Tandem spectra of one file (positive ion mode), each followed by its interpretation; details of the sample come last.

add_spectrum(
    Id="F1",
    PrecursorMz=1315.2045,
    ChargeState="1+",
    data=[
    (95.086,5.59,"C7H11+"),
    (109.102,5.53,"C8H13+"),
    (123.117,3.81),
    (135.118,8.40,"C10H15+"),
    (147.117,15.12,"C11H15+"),
    (149.133,5.46,"C11H17+"),
    (161.133,13.71,"C12H17+"),
    (175.149,6.32,"C13H19+"),
    (215.180,4.42,"C16H23+"),
    (233.227,4.43,"C17H29+"),
    (243.211,6.96,"C18H27+"),
    (257.227,3.84),
    (259.242,4.99,"C19H31+"),
    (369.353,100.00,"C27H45+")
]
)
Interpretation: [2M+NH4]+ of CE 18:2, C45H76O2. This ion alone may not settle the call. (p = 0.91). RT 1293 s. Collision energy 27.5.

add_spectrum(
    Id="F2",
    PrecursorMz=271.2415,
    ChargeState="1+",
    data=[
    (81.070,6.56,"C6H9+"),
    (91.954,4.32),
    (95.086,4.44,"C7H11+"),
    (109.102,9.17,"C8H13+"),
    (135.117,8.26,"C10H15+"),
    (147.117,9.75,"C11H15+"),
    (149.133,5.29,"C11H17+"),
    (161.133,12.05,"C12H17+"),
    (163.148,5.57,"C12H19+"),
    (173.133,4.44,"C13H17+ (C7H14 lost)"),
    (175.149,11.91,"C13H19+ (C7H12 lost)"),
    (189.164,7.60,"C14H21+ (C6H10 lost)"),
    (215.180,6.65,"C16H23+ (C4H8 lost)"),
    (271.243,100.00,"C20H31+ precursor")
]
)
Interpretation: The ion is C20H31+. (p = 1.00). RT 1294 s. Collision energy 27.5.

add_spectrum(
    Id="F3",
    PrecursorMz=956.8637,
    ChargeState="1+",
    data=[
    (67.055,35.79,"C5H7+"),
    (69.070,17.81,"C5H9+"),
    (71.086,15.48,"C5H11+"),
    (81.070,56.10,"C6H9+"),
    (83.086,24.51,"C6H11+"),
    (95.086,64.50,"C7H11+"),
    (97.102,17.55,"C7H13+"),
    (109.101,31.74,"C8H13+"),
    (121.102,22.72,"C9H13+"),
    (123.117,23.28,"C9H15+"),
    (161.133,16.19,"C12H17+"),
    (263.238,17.79,"C18H31O+"),
    (599.503,63.67,"C39H67O4+"),
    (659.599,100.00,"C43H79O4+")
]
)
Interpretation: Lipid: TG 58:4 (C61H110O6, [M+NH4]+). RT 1296 s. Collision energy 27.5.

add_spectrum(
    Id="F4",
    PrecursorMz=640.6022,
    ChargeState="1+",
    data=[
    (95.086,10.43,"C7H11+"),
    (109.102,16.60,"C8H13+"),
    (135.117,18.48,"C10H15+"),
    (147.117,27.25,"C11H15+"),
    (149.133,9.06,"C11H17+"),
    (161.133,25.63,"C12H17+"),
    (175.149,15.08,"C13H19+"),
    (189.165,8.03,"C14H21+"),
    (203.181,10.53,"C15H23+"),
    (215.181,8.15,"C16H23+"),
    (233.228,8.25,"C17H29+"),
    (243.212,9.12,"C18H27+"),
    (259.243,8.36,"C19H31+"),
    (369.353,100.00,"C27H45+")
]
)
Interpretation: [M+NH4]+ of CE 16:1, C43H74O2 (rule-based lipid annotation). RT 1296 s. Collision energy 27.5.

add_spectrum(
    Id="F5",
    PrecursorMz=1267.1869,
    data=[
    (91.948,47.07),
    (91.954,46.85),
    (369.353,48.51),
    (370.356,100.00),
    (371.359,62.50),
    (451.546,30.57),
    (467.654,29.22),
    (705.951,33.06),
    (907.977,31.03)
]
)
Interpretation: No annotation. RT 1297 s. Collision energy 27.5.

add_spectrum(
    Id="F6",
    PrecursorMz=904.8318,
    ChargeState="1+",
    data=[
    (67.054,23.25,"C5H7+"),
    (81.070,38.50,"C6H9+"),
    (83.086,32.91,"C6H11+"),
    (91.954,20.94),
    (95.086,64.40,"C7H11+"),
    (97.102,23.66,"C7H13+"),
    (109.102,23.91,"C8H13+"),
    (111.117,24.18,"C8H15+"),
    (121.102,23.57,"C9H13+"),
    (265.255,22.91,"C18H33O+"),
    (577.519,24.57,"C37H69O4+"),
    (603.535,69.78,"C39H71O4+"),
    (605.552,100.00,"C39H73O4+"),
    (631.572,30.81,"C41H75O4+")
]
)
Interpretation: [M+NH4]+ of TG 54:2, C57H106O6 (rule-based lipid annotation). RT 1299 s. Collision energy 27.5.

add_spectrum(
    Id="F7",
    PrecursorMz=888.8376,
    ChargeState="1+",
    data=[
    (69.070,14.05,"C5H9+"),
    (71.086,100.00,"C5H11+"),
    (81.070,17.42,"C6H9+"),
    (83.086,23.82,"C6H11+"),
    (85.101,65.82,"C6H13+"),
    (91.949,69.97),
    (91.955,45.14),
    (95.086,18.15,"C7H11+"),
    (97.101,23.75,"C7H13+"),
    (111.117,12.25,"C8H15+"),
    (193.196,12.29,"C14H25+"),
    (589.553,28.78),
    (591.570,40.89,"C39H75O3+"),
    (601.520,18.62)
]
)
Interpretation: Tentative composition C57H110NO5+. RT 1299 s. Collision energy 27.5.

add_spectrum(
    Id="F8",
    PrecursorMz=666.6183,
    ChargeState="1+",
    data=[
    (91.951,16.43),
    (95.086,14.32,"C7H11+"),
    (109.102,14.38,"C8H13+"),
    (135.117,18.38,"C10H15+"),
    (147.117,25.73,"C11H15+"),
    (161.133,23.50,"C12H17+"),
    (175.148,10.86,"C13H19+"),
    (203.180,8.71,"C15H23+"),
    (215.180,7.90,"C16H23+"),
    (233.228,7.79,"C17H29+"),
    (243.211,10.09,"C18H27+"),
    (259.244,8.37,"C19H31+"),
    (287.274,7.95,"C21H35+"),
    (369.353,100.00,"C27H45+")
]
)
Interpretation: CE 18:2, C45H76O2, [M+NH4]+; cholesteryl ester by its class-specific fragments. The chain is known only by its carbons and double bonds. RT 1301 s. Collision energy 27.5.

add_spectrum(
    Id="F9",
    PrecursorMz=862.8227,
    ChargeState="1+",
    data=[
    (69.070,11.71,"C5H9+"),
    (71.086,100.00,"C5H11+"),
    (85.101,71.68,"C6H13+"),
    (91.951,69.34),
    (95.086,11.53,"C7H11+"),
    (97.102,14.05,"C7H13+"),
    (144.056,8.99),
    (305.806,10.30),
    (333.036,10.50),
    (412.686,12.71),
    (542.935,12.21),
    (565.555,29.88,"C37H73O3+"),
    (575.506,16.92),
    (714.032,11.52)
]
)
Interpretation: Tentative composition C55H108NO5+. RT 1302 s. Collision energy 27.5.

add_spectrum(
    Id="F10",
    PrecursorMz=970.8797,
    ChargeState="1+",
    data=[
    (71.086,26.42,"C5H11+"),
    (74.942,14.44),
    (81.070,42.02,"C6H9+"),
    (91.953,46.36),
    (95.086,48.63,"C7H11+"),
    (109.102,34.84,"C8H13+"),
    (123.117,21.83,"C9H15+"),
    (135.117,17.47,"C10H15+"),
    (393.824,16.08),
    (599.504,58.06,"C39H67O4+"),
    (673.614,100.00,"C44H81O4+"),
    (856.845,15.80,"C57H110NO3+")
]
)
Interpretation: Level 3: TG 59:4 | C62H112O6 | [M+NH4]+. RT 1302 s. Collision energy 27.5.

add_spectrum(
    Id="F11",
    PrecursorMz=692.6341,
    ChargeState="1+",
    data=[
    (71.086,10.52,"C5H11+"),
    (91.950,12.28),
    (95.086,8.79,"C7H11+"),
    (109.102,16.60,"C8H13+"),
    (111.117,9.36,"C8H15+"),
    (123.117,9.43,"C9H15+"),
    (135.117,22.50,"C10H15+"),
    (147.117,28.86,"C11H15+"),
    (149.133,10.46,"C11H17+"),
    (161.133,30.42,"C12H17+"),
    (175.149,13.10,"C13H19+"),
    (203.180,9.03,"C15H23+"),
    (233.227,10.51,"C17H29+"),
    (369.353,100.00,"C27H45+")
]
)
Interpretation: CE 20:3, C47H78O2, [M+NH4]+; cholesteryl ester by its class-specific fragments. RT 1304 s. Collision energy 27.5.

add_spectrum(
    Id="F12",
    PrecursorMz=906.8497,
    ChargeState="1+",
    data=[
    (67.055,16.66,"C5H7+"),
    (69.070,18.15,"C5H9+"),
    (71.086,32.28,"C5H11+"),
    (81.070,30.76,"C6H9+"),
    (83.086,33.84,"C6H11+"),
    (85.102,37.55,"C6H13+"),
    (95.086,56.49,"C7H11+"),
    (97.102,31.18,"C7H13+"),
    (109.102,28.98,"C8H13+"),
    (123.117,17.08,"C9H15+"),
    (577.520,32.10,"C37H69O4+"),
    (605.552,100.00,"C39H73O4+"),
    (607.568,75.63,"C39H75O4+"),
    (633.584,43.80,"C41H77O4+")
]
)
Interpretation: Level 3: TG 54:1 | C57H108O6 | [M+NH4]+. RT 1304 s. Collision energy 27.5.

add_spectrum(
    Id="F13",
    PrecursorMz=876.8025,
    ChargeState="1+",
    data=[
    (69.070,22.52,"C5H9+"),
    (71.086,11.98,"C5H11+"),
    (81.070,27.78,"C6H9+"),
    (83.086,19.25,"C6H11+"),
    (91.948,14.05),
    (91.953,22.86),
    (95.086,40.65,"C7H11+"),
    (97.102,17.44,"C7H13+"),
    (109.101,19.97,"C8H13+"),
    (121.102,11.46,"C9H13+"),
    (149.133,10.89,"C11H17+"),
    (265.253,17.70,"C18H33O+"),
    (577.521,100.00,"C37H69O4+"),
    (603.534,52.25,"C39H71O4+")
]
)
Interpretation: triacylglycerol; TG 52:2; C55H102O6; [M+NH4]+. Sum composition; the individual chains are not resolved. RT 1304 s. Collision energy 27.5.

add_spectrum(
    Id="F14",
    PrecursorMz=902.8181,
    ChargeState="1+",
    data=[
    (67.055,8.40,"C5H7+"),
    (69.070,13.88,"C5H9+"),
    (81.070,18.49,"C6H9+"),
    (83.086,20.46,"C6H11+"),
    (91.953,63.33),
    (95.086,23.27,"C7H11+"),
    (97.102,8.87,"C7H13+"),
    (109.101,22.06,"C8H13+"),
    (217.780,8.77),
    (265.934,8.99),
    (603.535,100.00,"C39H71O4+")
]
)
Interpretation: [M+NH4]+ of TG 54:3, C57H104O6 (rule-based lipid annotation). RT 1305 s. Collision energy 27.5.

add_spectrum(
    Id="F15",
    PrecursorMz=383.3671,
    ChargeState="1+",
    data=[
    (57.070,8.89,"C4H9+"),
    (81.070,15.42,"C6H9+"),
    (83.086,9.13,"C6H11+"),
    (91.954,10.87),
    (95.086,23.91,"C7H11+"),
    (109.102,19.41,"C8H13+"),
    (123.117,10.10,"C9H15+"),
    (135.117,21.07,"C10H15+"),
    (147.117,33.94,"C11H15+"),
    (149.133,13.13,"C11H17+"),
    (161.133,27.08,"C12H17+"),
    (175.149,13.31,"C13H19+"),
    (243.211,8.51,"C18H27+"),
    (383.368,100.00,"C28H47+ precursor")
]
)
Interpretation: The ion is C28H47+. (p = 1.00). RT 1307 s. Collision energy 27.5.
Candidates, with the chance of each: Campesterol, CC(C)C(C)CCC(C)C1CCC2C3CC=C4CC(O)CCC4(C)C3CCC12C as [M+H-H2O]+, p=26% | 6alpha-hydroxycampestanol, CC(C)C(C)CCC(C)C1CCC2C3CC(O)C4CC(O)CCC4(C)C3CCC12C as [M+H-2H2O]+, p=4% | none of these, p=70%

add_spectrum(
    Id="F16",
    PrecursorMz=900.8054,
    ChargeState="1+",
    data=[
    (77.886,40.38),
    (81.070,53.61,"C6H9+"),
    (89.874,37.87),
    (91.948,87.26),
    (91.954,93.95),
    (109.101,39.21,"C8H13+"),
    (135.118,41.26,"C10H15+"),
    (165.026,34.33),
    (165.805,35.52),
    (287.228,37.89),
    (377.060,39.65),
    (554.204,45.87),
    (601.516,100.00),
    (603.532,58.64)
]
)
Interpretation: Lipid: TG 54:4 (C57H102O6, [M+NH4]+). RT 1308 s. Collision energy 27.5.

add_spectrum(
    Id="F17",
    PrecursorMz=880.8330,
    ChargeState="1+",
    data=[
    (71.086,49.49,"C5H11+"),
    (81.070,25.10,"C6H9+"),
    (83.086,24.32,"C6H11+"),
    (85.102,42.94,"C6H13+"),
    (91.955,14.26),
    (95.086,54.93,"C7H11+"),
    (97.102,22.12,"C7H13+"),
    (109.101,33.74,"C8H13+"),
    (123.117,18.36,"C9H15+"),
    (551.507,15.89,"C35H67O4+"),
    (579.538,100.00,"C37H71O4+"),
    (607.567,82.13,"C39H75O4+"),
    (635.593,17.88),
    (663.624,15.01)
]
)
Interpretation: [M+NH4]+ of TG 52:0, C55H106O6 (rule-based lipid annotation). RT 1310 s. Collision energy 27.5.

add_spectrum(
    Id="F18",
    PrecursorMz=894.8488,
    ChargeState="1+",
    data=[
    (71.086,57.13,"C5H11+"),
    (81.070,49.02,"C6H9+"),
    (83.086,37.28,"C6H11+"),
    (85.101,38.94,"C6H13+"),
    (91.953,57.42),
    (95.086,53.61,"C7H11+"),
    (97.102,31.30,"C7H13+"),
    (109.102,39.67,"C8H13+"),
    (123.117,26.81,"C9H15+"),
    (551.502,44.90,"C35H67O4+"),
    (593.550,46.61,"C38H73O4+"),
    (621.582,100.00,"C40H77O4+"),
    (635.598,35.28,"C41H79O4+"),
    (649.609,27.83)
]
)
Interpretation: triacylglycerol; TG 53:0; C56H108O6; [M+NH4]+. Sum composition; the individual chains are not resolved. RT 1310 s. Collision energy 27.5.

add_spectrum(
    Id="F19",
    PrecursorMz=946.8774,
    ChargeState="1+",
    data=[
    (71.086,32.35,"C5H11+"),
    (81.070,46.41,"C6H9+"),
    (83.086,30.66,"C6H11+"),
    (91.953,86.33),
    (95.086,69.19,"C7H11+"),
    (97.101,37.96,"C7H13+"),
    (109.102,40.11,"C8H13+"),
    (123.118,22.53,"C9H15+"),
    (265.254,37.23,"C18H33O+"),
    (575.503,33.08,"C37H67O4+"),
    (603.531,47.44),
    (647.601,100.00,"C42H79O4+"),
    (649.614,35.28,"C42H81O4+"),
    (675.630,30.03,"C44H83O4+")
]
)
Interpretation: [M+NH4]+ of TG 57:2, C60H112O6 (rule-based lipid annotation). Sum composition; the individual chains are not resolved. RT 1310 s. Collision energy 27.5.

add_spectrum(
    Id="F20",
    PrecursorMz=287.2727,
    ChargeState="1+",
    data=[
    (81.070,10.07,"C6H9+"),
    (95.086,14.40,"C7H11+"),
    (107.086,7.02,"C8H11+"),
    (109.102,10.78,"C8H13+"),
    (121.102,9.74,"C9H13+"),
    (123.117,5.94,"C9H15+"),
    (133.102,10.31,"C10H13+"),
    (135.117,16.41,"C10H15+"),
    (147.117,15.05,"C11H15+"),
    (161.133,14.56,"C12H17+"),
    (175.149,22.86,"C13H19+"),
    (189.164,7.60,"C14H21+ (C7H14 lost)"),
    (203.180,6.14,"C15H23+ (C6H12 lost)"),
    (287.274,100.00,"C21H35+ precursor")
]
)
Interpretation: The ion is C21H35+. (p = 0.99). RT 1313 s. Collision energy 27.5.

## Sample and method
Instrument: Thermo Q Exactive Orbitrap
Study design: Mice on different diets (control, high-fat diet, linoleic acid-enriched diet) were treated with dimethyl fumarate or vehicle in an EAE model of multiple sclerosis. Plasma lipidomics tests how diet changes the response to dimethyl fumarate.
Run type: pooled QC
Sample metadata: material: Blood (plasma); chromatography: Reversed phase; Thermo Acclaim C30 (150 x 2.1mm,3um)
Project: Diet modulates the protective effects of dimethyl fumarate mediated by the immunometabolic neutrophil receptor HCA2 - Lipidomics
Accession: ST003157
